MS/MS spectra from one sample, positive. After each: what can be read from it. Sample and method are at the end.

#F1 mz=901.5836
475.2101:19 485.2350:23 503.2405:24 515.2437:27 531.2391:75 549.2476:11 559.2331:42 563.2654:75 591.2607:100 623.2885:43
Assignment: Ion C56H77N4O6+, likely [M+H]+ of C56H76N4O6; structure open. Class: Tetrapyrroles and derivatives. (p = 0.94). tR 11.8 min.
Assigned peaks: 623.2885: C36H39N4O6+ | 591.2607: C35H35N4O5+ | 563.2654: C34H35N4O4+ | 531.2391: C33H31N4O3+ | 515.2437: C32H35O6+

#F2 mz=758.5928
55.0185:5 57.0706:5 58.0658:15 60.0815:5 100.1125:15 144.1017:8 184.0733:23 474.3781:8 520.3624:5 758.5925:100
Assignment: DGTS or DGTA betaine lipid; DGTS 36:5; C46H79NO7; [M+H]+. Only the total of carbons and double bonds is known. tR 11.8 min.
Assigned peaks: 758.5925: C46H80NO7+ precursor | 144.1017: C7H14NO2+ | 100.1125: C6H14N+ | 58.0658: C3H8N+ | 57.0706: C4H9+ | 55.0185: C3H3O+

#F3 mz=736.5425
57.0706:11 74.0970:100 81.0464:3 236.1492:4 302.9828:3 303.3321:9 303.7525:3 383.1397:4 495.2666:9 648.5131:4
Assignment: No confident match or formula. tR 11.9 min.

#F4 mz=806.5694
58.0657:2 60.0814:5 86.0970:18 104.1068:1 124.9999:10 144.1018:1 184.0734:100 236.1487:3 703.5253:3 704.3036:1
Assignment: Lipid: PC 38:6 (C46H80NO8P, [M+H]+). tR 12.0 min.
Assigned peaks: 184.0734: C5H15NO4P+ | 124.9999: C2H6O4P+ | 86.0970: C5H12N+ | 60.0814: C3H10N+

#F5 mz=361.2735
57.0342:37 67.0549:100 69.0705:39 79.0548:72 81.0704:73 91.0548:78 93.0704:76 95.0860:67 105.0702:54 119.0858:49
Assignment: Ion formula C23H37O3+; adduct and structure open. (p = 1.00). tR 12.1 min.
Assigned peaks: 119.0858: C9H11+ | 105.0702: C8H9+ | 95.0860: C7H11+ | 93.0704: C7H9+ | 91.0548: C7H7+ | 81.0704: C6H9+ | 79.0548: C6H7+ | 69.0705: C5H9+ | 67.0549: C5H7+ | 57.0342: C3H5O+

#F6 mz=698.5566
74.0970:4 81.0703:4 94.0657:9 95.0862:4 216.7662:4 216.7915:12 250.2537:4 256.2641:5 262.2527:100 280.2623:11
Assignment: Ion C40H76NO8+, likely [M+H]+ of C40H75NO8; structure open. Class: Sphingolipids. (p = 0.94). tR 12.3 min.
Assigned peaks: 262.2527: C18H32N+ | 256.2641: C16H34NO+ | 95.0862: C7H11+ | 94.0657: C6H8N+ | 81.0703: C6H9+

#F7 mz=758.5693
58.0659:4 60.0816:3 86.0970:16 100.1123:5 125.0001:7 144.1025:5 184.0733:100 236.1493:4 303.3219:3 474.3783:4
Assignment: Lipid: PC 34:2 (C42H80NO8P, [M+H]+). Only the total of carbons and double bonds is known. tR 12.4 min.
Assigned peaks: 184.0733: C5H15NO4P+ | 144.1025: C7H14NO2+ | 125.0001: C2H6O4P+ | 100.1123: C6H14N+ | 86.0970: C5H12N+

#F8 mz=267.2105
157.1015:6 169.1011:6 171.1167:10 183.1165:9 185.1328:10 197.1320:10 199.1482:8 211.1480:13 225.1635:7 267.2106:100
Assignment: Ion formula C20H27+; adduct and structure open. (p = 1.00). tR 12.4 min.
Assigned peaks: 267.2106: C20H27+ precursor | 225.1635: C17H21+ | 211.1480: C16H19+ | 199.1482: C15H19+ | 185.1328: C14H17+ | 183.1165: C14H15+ | 171.1167: C13H15+ | 169.1011: C13H13+ | 157.1015: C12H13+

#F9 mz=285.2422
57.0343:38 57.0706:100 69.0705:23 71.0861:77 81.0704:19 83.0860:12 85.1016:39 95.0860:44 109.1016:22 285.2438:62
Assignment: Ion formula C17H33O3+; adduct and structure open. (p = 1.00). tR 12.5 min.
Assigned peaks: 285.2438: C17H33O3+ precursor | 109.1016: C8H13+ | 95.0860: C7H11+ | 85.1016: C6H13+ | 83.0860: C6H11+ | 81.0704: C6H9+ | 71.0861: C5H11+ | 69.0705: C5H9+ | 57.0706: C4H9+ | 57.0343: C3H5O+

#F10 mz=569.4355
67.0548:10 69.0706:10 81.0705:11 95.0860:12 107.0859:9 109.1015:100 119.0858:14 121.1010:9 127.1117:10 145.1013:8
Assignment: Ion formula C40H57O2+; adduct and structure open. Class: Prenol lipids. (p = 1.00). tR 12.5 min.
Assigned peaks: 145.1013: C11H13+ | 127.1117: C8H15O+ | 121.1010: C9H13+ | 119.0858: C9H11+ | 109.1015: C8H13+ | 107.0859: C8H11+ | 95.0860: C7H11+ | 81.0705: C6H9+ | 69.0706: C5H9+ | 67.0548: C5H7+

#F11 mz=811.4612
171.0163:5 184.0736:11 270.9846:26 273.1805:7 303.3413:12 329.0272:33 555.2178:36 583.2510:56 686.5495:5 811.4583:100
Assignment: Unassigned. tR 12.7 min.

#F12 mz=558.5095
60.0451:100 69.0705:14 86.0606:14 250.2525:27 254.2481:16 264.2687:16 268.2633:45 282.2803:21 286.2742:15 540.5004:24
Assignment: Ion C33H68NO5+, likely [M+H]+ of C33H67NO5; structure open. Class: Sphingolipids. (p = 0.95). tR 12.8 min.
Assigned peaks: 540.5004: C33H66NO4+ | 286.2742: C17H36NO2+ | 282.2803: C18H36NO+ | 268.2633: C17H34NO+ | 264.2687: C18H34N+ | 254.2481: C16H32NO+ | 86.0606: C4H8NO+ | 69.0705: C5H9+ | 60.0451: C2H6NO+

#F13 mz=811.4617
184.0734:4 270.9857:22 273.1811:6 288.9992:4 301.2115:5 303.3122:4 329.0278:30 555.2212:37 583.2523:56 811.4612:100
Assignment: No annotation. tR 12.8 min.

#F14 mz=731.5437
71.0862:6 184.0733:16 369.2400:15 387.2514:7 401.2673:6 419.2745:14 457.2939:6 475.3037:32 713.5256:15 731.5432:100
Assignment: Not annotated. tR 12.8 min.

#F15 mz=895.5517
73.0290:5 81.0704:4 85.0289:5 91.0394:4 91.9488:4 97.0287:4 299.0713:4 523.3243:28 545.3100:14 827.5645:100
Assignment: Unassigned. tR 13.0 min.

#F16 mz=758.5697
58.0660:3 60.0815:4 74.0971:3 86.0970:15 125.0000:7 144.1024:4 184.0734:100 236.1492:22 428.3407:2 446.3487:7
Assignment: PC 34:2, C42H80NO8P, [M+H]+; phosphatidylcholine by its class-specific fragments. Only the total of carbons and double bonds is known. tR 13.0 min.
Assigned peaks: 236.1492: C10H22NO5+ | 184.0734: C5H15NO4P+ | 144.1024: C7H14NO2+ | 125.0000: C2H6O4P+ | 86.0970: C5H12N+

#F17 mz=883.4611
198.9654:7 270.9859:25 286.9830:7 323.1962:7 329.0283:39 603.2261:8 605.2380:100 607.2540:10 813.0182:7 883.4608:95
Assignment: No annotation. tR 13.1 min.

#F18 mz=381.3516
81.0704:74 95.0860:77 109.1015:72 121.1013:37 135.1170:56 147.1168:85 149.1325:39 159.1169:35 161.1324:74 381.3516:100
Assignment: Ion formula C28H45+; adduct and structure open. Class: Steroids and steroid derivatives. (p = 0.98). tR 13.2 min.
Assigned peaks: 381.3516: C28H45+ precursor | 161.1324: C12H17+ | 159.1169: C12H15+ | 149.1325: C11H17+ | 147.1168: C11H15+ | 135.1170: C10H15+ | 121.1013: C9H13+ | 109.1015: C8H13+ | 95.0860: C7H11+ | 81.0704: C6H9+

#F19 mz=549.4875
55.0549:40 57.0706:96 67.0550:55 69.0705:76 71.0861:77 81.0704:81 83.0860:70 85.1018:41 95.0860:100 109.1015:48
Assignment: Ion formula C35H65O4+; adduct and structure open. Class: Glycerolipids. (p = 1.00). tR 13.3 min.
Assigned peaks: 109.1015: C8H13+ | 95.0860: C7H11+ | 85.1018: C6H13+ | 83.0860: C6H11+ | 81.0704: C6H9+ | 71.0861: C5H11+ | 69.0705: C5H9+ | 67.0550: C5H7+ | 57.0706: C4H9+ | 55.0549: C4H7+

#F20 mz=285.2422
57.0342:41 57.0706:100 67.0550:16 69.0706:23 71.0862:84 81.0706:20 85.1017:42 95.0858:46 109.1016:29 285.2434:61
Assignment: Ion formula C17H33O3+; adduct and structure open. (p = 1.00). tR 13.3 min.
Assigned peaks: 285.2434: C17H33O3+ precursor | 109.1016: C8H13+ | 95.0858: C7H11+ | 85.1017: C6H13+ | 81.0706: C6H9+ | 71.0862: C5H11+ | 69.0706: C5H9+ | 67.0550: C5H7+ | 57.0706: C4H9+ | 57.0342: C3H5O+

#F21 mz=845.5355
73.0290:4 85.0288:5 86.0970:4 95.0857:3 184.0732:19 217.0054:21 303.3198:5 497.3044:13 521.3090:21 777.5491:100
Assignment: No confident match or formula. tR 13.5 min.

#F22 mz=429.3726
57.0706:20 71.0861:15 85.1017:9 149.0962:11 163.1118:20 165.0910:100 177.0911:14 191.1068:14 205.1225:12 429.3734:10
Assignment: Ion formula C29H49O2+; adduct and structure open. (p = 0.99). tR 13.5 min.
Assigned peaks: 429.3734: C29H49O2+ precursor | 205.1225: C13H17O2+ | 191.1068: C12H15O2+ | 177.0911: C11H13O2+ | 165.0910: C10H13O2+ | 163.1118: C11H15O+ | 149.0962: C10H13O+ | 85.1017: C6H13+ | 71.0861: C5H11+ | 57.0706: C4H9+

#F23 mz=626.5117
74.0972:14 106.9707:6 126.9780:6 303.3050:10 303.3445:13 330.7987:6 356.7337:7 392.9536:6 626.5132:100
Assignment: Unassigned. tR 13.6 min.

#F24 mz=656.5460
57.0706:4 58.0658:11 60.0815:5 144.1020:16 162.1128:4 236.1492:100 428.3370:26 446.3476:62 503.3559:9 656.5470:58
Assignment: Level 3: DGTS 28:0 | C38H73NO7 | [M+H]+. Sum composition; the individual chains are not resolved. tR 13.7 min.
Assigned peaks: 656.5470: C38H74NO7+ precursor | 446.3476: C24H48NO6+ | 236.1492: C10H22NO5+ | 162.1128: C7H16NO3+ | 144.1020: C7H14NO2+ | 58.0658: C3H8N+

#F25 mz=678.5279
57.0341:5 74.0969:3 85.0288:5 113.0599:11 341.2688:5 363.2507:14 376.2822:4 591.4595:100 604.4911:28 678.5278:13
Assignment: Best ion formula, uncertain: C38H73NNaO7+. tR 13.7 min.
Assigned peaks: 678.5278: C38H73NNaO7+ precursor | 591.4595: C34H64NaO6+ | 376.2822: C21H39NNaO3+ | 363.2507: C20H36NaO4+ | 341.2688: C20H37O4+ | 113.0599: C6H9O2+ | 85.0288: C4H5O2+ | 57.0341: C3H5O+

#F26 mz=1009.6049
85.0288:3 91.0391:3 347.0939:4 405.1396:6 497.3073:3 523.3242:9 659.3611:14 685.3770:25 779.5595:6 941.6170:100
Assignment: No confident match or formula. tR 13.8 min.

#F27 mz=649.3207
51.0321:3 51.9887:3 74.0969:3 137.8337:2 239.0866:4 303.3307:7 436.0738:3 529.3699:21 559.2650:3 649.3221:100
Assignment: Unassigned. tR 13.8 min.

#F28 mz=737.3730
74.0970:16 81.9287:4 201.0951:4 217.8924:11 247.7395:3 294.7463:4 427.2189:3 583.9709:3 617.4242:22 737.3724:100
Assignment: No confident match or formula. tR 13.8 min.

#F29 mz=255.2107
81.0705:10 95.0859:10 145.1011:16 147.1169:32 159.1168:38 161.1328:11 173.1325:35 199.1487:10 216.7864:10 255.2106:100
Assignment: Ion formula C19H27+; adduct and structure open. Class: Steroids and steroid derivatives. (p = 1.00). tR 13.9 min.
Assigned peaks: 255.2106: C19H27+ precursor | 199.1487: C15H19+ | 173.1325: C13H17+ | 161.1328: C12H17+ | 159.1168: C12H15+ | 147.1169: C11H15+ | 145.1011: C11H13+ | 95.0859: C7H11+ | 81.0705: C6H9+

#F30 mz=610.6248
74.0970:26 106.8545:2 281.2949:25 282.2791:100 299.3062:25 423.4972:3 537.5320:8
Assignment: Not annotated. tR 13.9 min.

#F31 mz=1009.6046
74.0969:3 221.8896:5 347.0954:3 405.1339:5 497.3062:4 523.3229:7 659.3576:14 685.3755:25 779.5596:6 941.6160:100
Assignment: No confident match or formula. tR 13.9 min.

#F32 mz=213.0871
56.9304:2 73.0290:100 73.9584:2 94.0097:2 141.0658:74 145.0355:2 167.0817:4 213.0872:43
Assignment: Ion C9H13N2O4+, likely [M+H]+ of C9H12N2O4; structure open. (p = 0.84). tR 13.9 min.
Structure candidates for C9H12N2O4 [M+H]+, most likely first: 3-[3-(2-carboxyethyl)imidazol-3-ium-1-yl]propanoic acid, O=C([O-])CC[n+]1ccn(CCC(=O)O)c1 12% | none of these 88%
Assigned peaks: 213.0872: C9H13N2O4+ precursor | 141.0658: C6H9N2O2+ | 73.0290: C3H5O2+

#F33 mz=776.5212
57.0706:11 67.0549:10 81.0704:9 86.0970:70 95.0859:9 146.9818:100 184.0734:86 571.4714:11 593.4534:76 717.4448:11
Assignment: Ion C42H76NNaO8P+, likely [M+Na]+ of C42H76NO8P; structure open. (p = 0.96). tR 14.0 min.
Assigned peaks: 571.4714: C35H64NaO4+ | 146.9818: C2H5NaO4P+ | 95.0859: C7H11+ | 86.0970: C5H12N+ | 81.0704: C6H9+ | 67.0549: C5H7+ | 57.0706: C4H9+

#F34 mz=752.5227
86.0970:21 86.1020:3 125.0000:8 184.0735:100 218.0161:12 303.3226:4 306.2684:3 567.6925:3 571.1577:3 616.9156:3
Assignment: Level 3: PC 34:5 | C42H74NO8P | [M+H]+. Only the total of carbons and double bonds is known. tR 14.0 min.
Assigned peaks: 184.0735: C5H15NO4P+ | 125.0000: C2H6O4P+ | 86.0970: C5H12N+

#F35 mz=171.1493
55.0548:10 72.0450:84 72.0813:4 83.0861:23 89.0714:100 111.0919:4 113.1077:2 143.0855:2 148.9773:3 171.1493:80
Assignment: Ion C9H19N2O+, likely [M+H]+ of C9H18N2O; structure open. (p = 0.91). tR 14.0 min.
Structure candidates for C9H18N2O [M+H]+, most likely first: 3-Cyclohexyl-1,1-dimethylurea, CN(C)C(=O)NC1CCCCC1 15% | none of these 85%
Assigned peaks: 171.1493: C9H19N2O+ precursor | 111.0919: C6H11N2+ | 89.0714: C3H9N2O+ | 83.0861: C6H11+ | 72.0450: C3H6NO+ | 55.0548: C4H7+

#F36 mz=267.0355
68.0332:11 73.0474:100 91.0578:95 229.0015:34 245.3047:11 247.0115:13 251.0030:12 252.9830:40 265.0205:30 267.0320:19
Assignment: Not annotated. tR 14.1 min.

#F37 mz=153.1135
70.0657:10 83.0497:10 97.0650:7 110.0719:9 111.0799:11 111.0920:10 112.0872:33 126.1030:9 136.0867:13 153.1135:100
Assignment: Ion formula C7H13N4+; adduct and structure open. (p = 0.99). tR 14.1 min.
Assigned peaks: 153.1135: C7H13N4+ precursor | 136.0867: C7H10N3+ | 126.1030: C6H12N3+ | 112.0872: C5H10N3+ | 111.0920: C6H11N2+ | 110.0719: C5H8N3+ | 70.0657: C4H8N+

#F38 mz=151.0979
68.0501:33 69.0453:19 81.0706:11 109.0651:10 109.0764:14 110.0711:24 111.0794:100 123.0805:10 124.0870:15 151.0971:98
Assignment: Ion formula C7H11N4+; adduct and structure open. (p = 0.99). tR 14.2 min.
Assigned peaks: 151.0971: C7H11N4+ precursor | 124.0870: C6H10N3+ | 110.0711: C5H8N3+ | 109.0764: C6H9N2+ | 69.0453: C3H5N2+ | 68.0501: C4H6N+

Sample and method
Source given for the study: environmental samples
MS platform: Q Exactive HF
Preparation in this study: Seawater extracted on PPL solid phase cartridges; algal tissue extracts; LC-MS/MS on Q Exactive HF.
Material: algal tissue extract
Setting: kelp forest site 1
Dataset: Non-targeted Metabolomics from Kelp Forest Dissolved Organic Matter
